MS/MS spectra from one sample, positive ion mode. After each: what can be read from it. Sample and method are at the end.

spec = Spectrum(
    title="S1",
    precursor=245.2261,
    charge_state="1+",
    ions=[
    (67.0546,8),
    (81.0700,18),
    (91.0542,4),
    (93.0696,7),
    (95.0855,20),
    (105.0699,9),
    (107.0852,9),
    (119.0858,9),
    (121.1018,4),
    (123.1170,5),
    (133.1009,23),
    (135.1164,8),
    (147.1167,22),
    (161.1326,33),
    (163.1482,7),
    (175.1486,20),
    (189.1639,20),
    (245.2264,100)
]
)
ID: Ion formula C18H29+; adduct and structure open. RT 7.5 min.
Peak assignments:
245.2264 C18H29+ (precursor)
189.1639 C14H21+ (loss of C4H8)
175.1486 C13H19+ (loss of C5H10)
163.1482 C12H19+ (loss of C6H10)
161.1326 C12H17+ (loss of C6H12)
147.1167 C11H15+ (loss of C7H14)
135.1164 C10H15+ (loss of C8H14)
133.1009 C10H13+ (loss of C8H16)
123.1170 C9H15+ (loss of C9H14)
121.1018 C9H13+ (loss of C9H16)
119.0858 C9H11+ (loss of C9H18)
107.0852 C8H11+ (loss of C10H18)
105.0699 C8H9+ (loss of C10H20)
95.0855 C7H11+ (loss of C11H18)
93.0696 C7H9+ (loss of C11H20)
91.0542 C7H7+ (loss of C11H22)
81.0700 C6H9+ (loss of C12H20)
67.0546 C5H7+ (loss of C13H22)

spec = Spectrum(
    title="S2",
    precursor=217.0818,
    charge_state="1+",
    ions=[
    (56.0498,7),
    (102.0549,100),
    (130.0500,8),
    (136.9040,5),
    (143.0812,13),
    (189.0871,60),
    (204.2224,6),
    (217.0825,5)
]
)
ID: Likely formula C8H12N2O5 ([M+H]+, ion C8H13N2O5+). RT 1.7 min.
Structure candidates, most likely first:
2-[4-(carboxymethyl)-3-oxopiperazin-1-yl]acetic acid, O=C(O)CN1CCN(CC(=O)O)C(=O)C1 as [M+H]+ 0.29
Ethylenediaminetriacetic acid, O=C(O)CNCCN(CC(=O)O)CC(=O)O as [M+H-H2O]+ 0.18
something else 0.53
Peak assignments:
217.0825 C8H13N2O5+ (precursor)
189.0871 C7H13N2O4+ (loss of CO)
143.0812 C6H11N2O2+ (loss of C2H2O3)
130.0500 C5H8NO3+ (loss of C3H5NO2)
102.0549 C4H8NO2+ (loss of C4H5NO3)
56.0498 C3H6N+ (loss of C5H7NO5)

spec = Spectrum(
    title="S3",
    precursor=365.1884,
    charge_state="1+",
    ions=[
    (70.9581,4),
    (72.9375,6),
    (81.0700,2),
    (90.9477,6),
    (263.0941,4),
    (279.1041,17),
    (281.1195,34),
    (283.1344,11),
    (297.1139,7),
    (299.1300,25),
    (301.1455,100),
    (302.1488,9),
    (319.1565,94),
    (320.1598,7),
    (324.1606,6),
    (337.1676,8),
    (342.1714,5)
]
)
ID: Unassigned. RT 7.6 min.

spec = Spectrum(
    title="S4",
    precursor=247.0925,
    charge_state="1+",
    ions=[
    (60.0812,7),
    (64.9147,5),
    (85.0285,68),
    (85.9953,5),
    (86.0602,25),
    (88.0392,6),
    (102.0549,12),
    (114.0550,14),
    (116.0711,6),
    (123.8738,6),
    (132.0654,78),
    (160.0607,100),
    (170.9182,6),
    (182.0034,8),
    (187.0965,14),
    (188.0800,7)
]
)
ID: Ion formula C9H15N2O6+; adduct and structure open. RT 1.9 min.
Structure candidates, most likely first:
O=C(O)CN(CO)CCN(CC(=O)O)CC(=O)O as [M+H-H2O]+ 0.17
C=[N+](CCN(CC(=O)O)CC(=O)O)CC(=O)O as [M]+ 0.06
something else 0.77
Peak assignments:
160.0607 C6H10NO4+ (loss of C3H5NO2)
132.0654 C5H10NO3+ (loss of C4H5NO3)
116.0711 C5H10NO2+ (loss of C4H5NO4)
114.0550 C5H8NO2+ (loss of C4H7NO4)
102.0549 C4H8NO2+ (loss of C5H7NO4)
88.0392 C3H6NO2+ (loss of C6H9NO4)
86.0602 C4H8NO+ (loss of C5H7NO5)
85.0285 C4H5O2+ (loss of C5H10N2O4)
60.0812 C3H10N+ (loss of C6H5NO6)

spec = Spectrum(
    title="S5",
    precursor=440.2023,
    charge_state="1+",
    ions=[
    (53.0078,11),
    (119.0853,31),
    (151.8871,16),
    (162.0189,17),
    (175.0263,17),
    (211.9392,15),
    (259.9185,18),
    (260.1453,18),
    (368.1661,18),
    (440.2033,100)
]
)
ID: Unassigned. RT 5.6 min.

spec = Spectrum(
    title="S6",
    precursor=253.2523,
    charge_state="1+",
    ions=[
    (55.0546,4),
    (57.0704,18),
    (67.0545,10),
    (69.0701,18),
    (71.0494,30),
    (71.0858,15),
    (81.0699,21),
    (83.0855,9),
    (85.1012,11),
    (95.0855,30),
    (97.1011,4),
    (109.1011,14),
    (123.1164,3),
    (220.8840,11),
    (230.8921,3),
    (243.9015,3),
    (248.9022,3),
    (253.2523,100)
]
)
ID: Ion formula C17H33O+; adduct and structure open. RT 7.7 min.
Peak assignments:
253.2523 C17H33O+ (precursor)
123.1164 C9H15+ (loss of C8H18O)
109.1011 C8H13+ (loss of C9H20O)
97.1011 C7H13+ (loss of C10H20O)
95.0855 C7H11+ (loss of C10H22O)
85.1012 C6H13+ (loss of C11H20O)
83.0855 C6H11+ (loss of C11H22O)
81.0699 C6H9+ (loss of C11H24O)
71.0858 C5H11+ (loss of C12H22O)
71.0494 C4H7O+ (loss of C13H26)
69.0701 C5H9+ (loss of C12H24O)
67.0545 C5H7+ (loss of C12H26O)
57.0704 C4H9+ (loss of C13H24O)
55.0546 C4H7+ (loss of C13H26O)

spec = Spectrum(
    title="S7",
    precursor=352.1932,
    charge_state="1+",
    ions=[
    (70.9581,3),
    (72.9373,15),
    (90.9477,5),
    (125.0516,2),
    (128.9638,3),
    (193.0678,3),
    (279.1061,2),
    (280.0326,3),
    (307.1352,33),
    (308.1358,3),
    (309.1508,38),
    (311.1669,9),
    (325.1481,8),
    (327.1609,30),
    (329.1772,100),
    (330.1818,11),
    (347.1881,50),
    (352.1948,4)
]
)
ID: No confident match or formula. RT 8.3 min.

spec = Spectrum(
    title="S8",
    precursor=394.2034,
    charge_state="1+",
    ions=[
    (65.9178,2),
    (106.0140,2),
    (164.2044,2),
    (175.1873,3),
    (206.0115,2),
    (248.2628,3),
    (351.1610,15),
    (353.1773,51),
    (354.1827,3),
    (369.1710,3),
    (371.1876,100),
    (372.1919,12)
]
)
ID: Unassigned. RT 7.0 min.

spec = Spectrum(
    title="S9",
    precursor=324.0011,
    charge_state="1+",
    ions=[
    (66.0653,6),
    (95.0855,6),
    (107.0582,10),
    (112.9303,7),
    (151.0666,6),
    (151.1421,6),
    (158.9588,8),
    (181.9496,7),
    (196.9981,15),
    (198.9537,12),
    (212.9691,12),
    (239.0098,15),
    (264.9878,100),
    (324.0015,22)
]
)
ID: Not annotated. RT 6.7 min.

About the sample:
Species: Rattus norvegicus
Mass spectrometer: Q Exactive
Preparation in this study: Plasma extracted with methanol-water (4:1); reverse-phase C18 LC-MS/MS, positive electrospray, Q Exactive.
Strain: Sprague-Dawley
Material: blood plasma
Treatment: prebiotic diet
Light cycle: normal light-dark
Time: day 60
Method: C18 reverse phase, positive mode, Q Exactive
Latitude and longitude as deposited: 40.10 N, 102.50 W
Extract: methanol-water (4:1)
Study: ONR Primary - Rat - plasma
